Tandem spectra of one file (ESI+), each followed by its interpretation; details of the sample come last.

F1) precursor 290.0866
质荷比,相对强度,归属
202.071,100,C8H12NO5+ (loss of C3H4O3)
100.040,26,C4H6NO2+ (loss of C7H10O6)
85.029,21,C4H5O2+
138.055,21,C7H8NO2+ (loss of C4H8O6)
230.066,18,C9H12NO6+ (loss of C2H4O2)
272.075,15,
102.055,14,C4H8NO2+ (loss of C7H8O6)
101.024,13,C4H5O3+ (loss of C7H11NO5)
74.061,12,C3H8NO+
290.088,12,precursor
96.045,10,C5H6NO+ (loss of C6H10O7)
84.045,9,C4H6NO+
114.055,9,C5H8NO2+ (loss of C6H8O6)
156.066,9,C7H10NO3+ (loss of C4H6O5)
Annotation: The ion is C11H16NO8+. Estimated probability 0.98. RT 1.2 min.

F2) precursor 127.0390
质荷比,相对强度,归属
127.039,100,precursor
109.029,19,C6H5O2+ (loss of H2O)
81.034,12,C5H5O+ (loss of CH2O2)
71.050,5,C4H7O+ (loss of C2O2)
99.045,5,C5H7O2+ (loss of CO)
81.070,1,
83.013,1,C4H3O2+ (loss of C2H4O)
103.956,1,
85.029,1,C4H5O2+ (loss of C2H2O)
97.029,1,
121.967,1,
83.050,1,C5H7O+ (loss of CO2)
118.944,1,
85.946,1,
Annotation: Level 3: related to the [M+H]+ ion of patulin, O=C1C=C2C(=CCOC2O)O1, with -CO (-27.9949 Da). (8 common, 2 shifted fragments) So [M+H]+ of C6H6O3. Treat the relationship as a lead only. RT 0.6 min.

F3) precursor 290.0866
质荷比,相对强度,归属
202.071,100,C8H12NO5+ (loss of C3H4O3)
100.040,26,C4H6NO2+ (loss of C7H10O6)
138.055,17,C7H8NO2+ (loss of C4H8O6)
230.066,17,C9H12NO6+ (loss of C2H4O2)
85.029,16,C4H5O2+
290.086,14,precursor
101.024,13,C4H5O3+ (loss of C7H11NO5)
102.055,11,C4H8NO2+ (loss of C7H8O6)
272.077,10,C11H14NO7+ (loss of H2O)
162.076,10,C6H12NO4+ (loss of C5H4O4)
74.061,8,C3H8NO+
84.045,8,C4H6NO+
96.045,7,C5H6NO+ (loss of C6H10O7)
98.060,7,C5H8NO+ (loss of C6H8O7)
Annotation: The ion is C11H16NO8+. Estimated probability 0.98. RT 0.7 min.

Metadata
Acquired on: Q Exactive
Study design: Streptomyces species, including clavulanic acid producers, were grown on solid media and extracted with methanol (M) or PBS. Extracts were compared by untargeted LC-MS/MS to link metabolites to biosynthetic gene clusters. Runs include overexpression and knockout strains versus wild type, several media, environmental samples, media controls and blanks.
Run type: blank
Project: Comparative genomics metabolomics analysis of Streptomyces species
